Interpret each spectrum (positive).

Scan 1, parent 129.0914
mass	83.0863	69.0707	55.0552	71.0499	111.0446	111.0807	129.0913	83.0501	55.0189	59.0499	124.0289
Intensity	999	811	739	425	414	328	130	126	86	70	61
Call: C7H13O2+; most likely C7H12O2 as [M+H]+. No structure assigned. Estimated probability 0.88. Retention time: 1122 s.
Peak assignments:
129.0913: C7H13O2+ precursor
111.0807: C7H11O+ loss of H2O
83.0863: C6H11+ loss of CH2O2
83.0501: C5H7O+ loss of C2H6O
71.0499: C4H7O+ loss of C3H6O
69.0707: C5H9+ loss of C2H4O2
59.0499: C3H7O+ loss of C4H6O
55.0552: C4H7+ loss of C3H6O2
55.0189: C3H3O+ loss of C4H10O

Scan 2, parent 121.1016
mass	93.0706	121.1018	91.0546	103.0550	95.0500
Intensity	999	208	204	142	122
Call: Composition C9H13+; not identified further. Estimated probability 0.97. Retention time: 1124 s.
Peak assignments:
121.1018: C9H13+ precursor
93.0706: C7H9+ loss of C2H4
91.0546: C7H7+ loss of C2H6

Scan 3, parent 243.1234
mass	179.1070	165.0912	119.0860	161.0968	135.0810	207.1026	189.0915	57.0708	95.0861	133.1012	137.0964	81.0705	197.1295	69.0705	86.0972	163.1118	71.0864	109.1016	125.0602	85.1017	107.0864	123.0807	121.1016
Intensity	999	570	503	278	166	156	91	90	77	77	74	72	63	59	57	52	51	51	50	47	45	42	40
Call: C12H19O5+; most likely C12H18O5 as [M+H]+. No structure assigned. Estimated probability 0.92. Retention time: 1124 s.
Peak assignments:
207.1026: C12H15O3+ loss of 2 H2O
189.0915: C12H13O2+ loss of 3 H2O
179.1070: C11H15O2+ loss of CH2O2 + H2O
165.0912: C10H13O2+ loss of C2H6O3
163.1118: C11H15O+ loss of CH4O4
161.0968: C11H13O+ loss of CH6O4
137.0964: C9H13O+
135.0810: C9H11O+
133.1012: C10H13+
125.0602: C7H9O2+
123.0807: C8H11O+
121.1016: C9H13+
119.0860: C9H11+
109.1016: C8H13+
107.0864: C8H11+
95.0861: C7H11+
85.1017: C6H13+
81.0705: C6H9+
71.0864: C5H11+
69.0705: C5H9+
57.0708: C4H9+

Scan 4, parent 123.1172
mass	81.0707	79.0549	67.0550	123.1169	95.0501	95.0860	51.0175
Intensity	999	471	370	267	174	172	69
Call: Composition C9H15+; not identified further. Estimated probability 1.00. Retention time: 1127 s.
Peak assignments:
123.1169: C9H15+ precursor
95.0860: C7H11+ loss of C2H4
81.0707: C6H9+ loss of C3H6
79.0549: C6H7+ loss of C3H8
67.0550: C5H7+ loss of C4H8

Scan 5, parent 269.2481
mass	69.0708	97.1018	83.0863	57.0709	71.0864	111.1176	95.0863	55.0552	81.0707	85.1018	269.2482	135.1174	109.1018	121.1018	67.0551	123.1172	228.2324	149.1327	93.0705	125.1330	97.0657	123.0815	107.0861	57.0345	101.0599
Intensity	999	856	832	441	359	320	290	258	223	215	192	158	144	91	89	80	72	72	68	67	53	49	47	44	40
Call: Composition C17H33O2+; not identified further. Estimated probability 1.00. Retention time: 1127 s.
Peak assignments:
269.2482: C17H33O2+ precursor
135.1174: C10H15+
125.1330: C9H17+
123.1172: C9H15+
123.0815: C8H11O+
121.1018: C9H13+
111.1176: C8H15+
109.1018: C8H13+
107.0861: C8H11+
101.0599: C5H9O2+
97.1018: C7H13+
97.0657: C6H9O+
95.0863: C7H11+
93.0705: C7H9+
85.1018: C6H13+
83.0863: C6H11+
81.0707: C6H9+
71.0864: C5H11+
69.0708: C5H9+
67.0551: C5H7+
57.0709: C4H9+
57.0345: C3H5O+
55.0552: C4H7+
Candidates, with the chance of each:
[(Z)-pentadec-11-enyl] acetate, CCCC=CCCCCCCCCCCOC(C)=O as [M+H]+ (9%)
CCCCCCCCCCCCCC(O)COC(C)=O as [M+H-H2O]+ (in silico) (4%)
other (87%)

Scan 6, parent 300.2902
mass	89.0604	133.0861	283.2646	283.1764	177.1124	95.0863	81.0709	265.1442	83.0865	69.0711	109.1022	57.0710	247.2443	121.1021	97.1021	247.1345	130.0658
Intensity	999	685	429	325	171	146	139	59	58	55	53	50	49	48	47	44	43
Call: Composition C18H38NO2+; not identified further. Estimated probability 1.00. Retention time: 1127 s.
Peak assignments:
283.2646: C18H35O2+ loss of NH3
247.2443: C18H31+ loss of 2 H2O + NH3
121.1021: C9H13+
109.1022: C8H13+
97.1021: C7H13+
95.0863: C7H11+
83.0865: C6H11+
81.0709: C6H9+
69.0711: C5H9+
57.0710: C4H9+

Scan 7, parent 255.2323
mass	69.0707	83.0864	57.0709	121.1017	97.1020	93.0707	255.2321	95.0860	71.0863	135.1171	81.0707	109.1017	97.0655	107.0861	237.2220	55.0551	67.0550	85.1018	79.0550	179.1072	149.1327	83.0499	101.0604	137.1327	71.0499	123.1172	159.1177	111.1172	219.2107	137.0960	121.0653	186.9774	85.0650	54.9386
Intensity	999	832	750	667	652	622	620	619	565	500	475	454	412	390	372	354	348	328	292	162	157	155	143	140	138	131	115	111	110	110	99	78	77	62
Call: Composition C16H31O2+; not identified further. Likely class: Fatty Acyls. Estimated probability 1.00. Retention time: 1128 s.
Peak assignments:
255.2321: C16H31O2+ precursor
237.2220: C16H29O+ loss of H2O
219.2107: C16H27+ loss of 2 H2O
137.1327: C10H17+
137.0960: C9H13O+
135.1171: C10H15+
123.1172: C9H15+
121.1017: C9H13+
111.1172: C8H15+
109.1017: C8H13+
107.0861: C8H11+
101.0604: C5H9O2+
97.1020: C7H13+
97.0655: C6H9O+
95.0860: C7H11+
93.0707: C7H9+
85.1018: C6H13+
85.0650: C5H9O+
83.0864: C6H11+
83.0499: C5H7O+
81.0707: C6H9+
79.0550: C6H7+
71.0863: C5H11+
71.0499: C4H7O+
69.0707: C5H9+
67.0550: C5H7+
57.0709: C4H9+
55.0551: C4H7+

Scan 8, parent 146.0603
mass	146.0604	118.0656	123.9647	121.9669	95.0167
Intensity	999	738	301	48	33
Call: Composition C9H8NO+; not identified further. Estimated probability 1.00. Retention time: 1131 s.
Peak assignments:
146.0604: C9H8NO+ precursor
118.0656: C8H8N+ loss of CO

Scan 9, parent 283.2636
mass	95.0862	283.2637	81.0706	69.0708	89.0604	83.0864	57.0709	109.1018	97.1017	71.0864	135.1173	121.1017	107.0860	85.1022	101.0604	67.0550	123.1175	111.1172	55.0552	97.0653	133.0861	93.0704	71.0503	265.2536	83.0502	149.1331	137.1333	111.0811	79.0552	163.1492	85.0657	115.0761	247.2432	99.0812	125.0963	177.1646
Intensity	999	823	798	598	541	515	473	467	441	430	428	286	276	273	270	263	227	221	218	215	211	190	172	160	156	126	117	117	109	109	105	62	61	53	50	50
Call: Composition C18H35O2+; not identified further. Estimated probability 1.00. Retention time: 1132 s.
Peak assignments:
283.2637: C18H35O2+ precursor
265.2536: C18H33O+ loss of H2O
247.2432: C18H31+ loss of 2 H2O
149.1331: C11H17+
137.1333: C10H17+
135.1173: C10H15+
125.0963: C8H13O+
123.1175: C9H15+
121.1017: C9H13+
115.0761: C6H11O2+
111.1172: C8H15+
111.0811: C7H11O+
109.1018: C8H13+
107.0860: C8H11+
101.0604: C5H9O2+
99.0812: C6H11O+
97.1017: C7H13+
97.0653: C6H9O+
95.0862: C7H11+
93.0704: C7H9+
85.1022: C6H13+
85.0657: C5H9O+
83.0864: C6H11+
83.0502: C5H7O+
81.0706: C6H9+
79.0552: C6H7+
71.0864: C5H11+
71.0503: C4H7O+
69.0708: C5H9+
67.0550: C5H7+
57.0709: C4H9+
55.0552: C4H7+

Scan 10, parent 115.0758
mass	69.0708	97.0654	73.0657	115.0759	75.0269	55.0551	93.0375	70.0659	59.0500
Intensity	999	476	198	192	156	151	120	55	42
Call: C6H11O2+; most likely C6H10O2 as [M+H]+. No structure assigned. Estimated probability 0.98. Retention time: 1132 s.
Peak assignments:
115.0759: C6H11O2+ precursor
97.0654: C6H9O+ loss of H2O
73.0657: C4H9O+ loss of C2H2O
69.0708: C5H9+ loss of CH2O2
59.0500: C3H7O+ loss of C3H4O
55.0551: C4H7+ loss of C2H4O2
Candidates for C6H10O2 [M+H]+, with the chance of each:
hex-4-enoic acid, CC=CCCC(=O)O (7%)
4-methyl-4-pentenoic acid, C=C(C)CCC(=O)O (5%)
Hexane-2,5-dione, CC(=O)CCC(C)=O (5%)
other (83%)

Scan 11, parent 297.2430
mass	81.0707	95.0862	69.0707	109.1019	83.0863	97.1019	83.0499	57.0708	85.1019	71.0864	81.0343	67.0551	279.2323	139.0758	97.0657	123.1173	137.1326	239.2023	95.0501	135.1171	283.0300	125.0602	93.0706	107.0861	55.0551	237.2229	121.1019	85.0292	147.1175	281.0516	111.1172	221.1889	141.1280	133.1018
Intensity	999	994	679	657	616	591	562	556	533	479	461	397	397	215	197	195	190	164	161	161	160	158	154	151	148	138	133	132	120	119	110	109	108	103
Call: Composition C18H33O3+; not identified further. Estimated probability 1.00. Retention time: 1132 s.
Peak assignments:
279.2323: C18H31O2+ loss of H2O
239.2023: C15H27O2+ loss of C3H6O
237.2229: C16H29O+ loss of C2H4O2
147.1175: C11H15+
141.1280: C9H17O+
139.0758: C8H11O2+
137.1326: C10H17+
135.1171: C10H15+
133.1018: C10H13+
125.0602: C7H9O2+
123.1173: C9H15+
121.1019: C9H13+
111.1172: C8H15+
109.1019: C8H13+
107.0861: C8H11+
97.1019: C7H13+
97.0657: C6H9O+
95.0862: C7H11+
95.0501: C6H7O+
93.0706: C7H9+
85.1019: C6H13+
85.0292: C4H5O2+
83.0863: C6H11+
83.0499: C5H7O+
81.0707: C6H9+
81.0343: C5H5O+
71.0864: C5H11+
69.0707: C5H9+
67.0551: C5H7+
57.0708: C4H9+
55.0551: C4H7+

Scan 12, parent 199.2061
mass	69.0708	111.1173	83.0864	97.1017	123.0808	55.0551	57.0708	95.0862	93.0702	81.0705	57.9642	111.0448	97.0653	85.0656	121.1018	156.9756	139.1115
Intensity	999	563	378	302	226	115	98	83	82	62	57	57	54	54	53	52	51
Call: C13H27O+; most likely C13H26O as [M+H]+. No structure assigned. Estimated probability 0.94. Retention time: 1133 s.
Peak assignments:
111.1173: C8H15+ loss of C5H12O
97.1017: C7H13+
95.0862: C7H11+
85.0656: C5H9O+
83.0864: C6H11+
81.0705: C6H9+
69.0708: C5H9+
57.0708: C4H9+
55.0551: C4H7+

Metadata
Organism: Mus musculus
Acquired on: Q-Exactive
Study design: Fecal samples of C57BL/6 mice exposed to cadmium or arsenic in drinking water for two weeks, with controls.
Method: nanoLC Q-Exactive positive DDA
Material: feces
Medium: drinking water
Time: 2 weeks exposure
Strain: C57BL/6
Project: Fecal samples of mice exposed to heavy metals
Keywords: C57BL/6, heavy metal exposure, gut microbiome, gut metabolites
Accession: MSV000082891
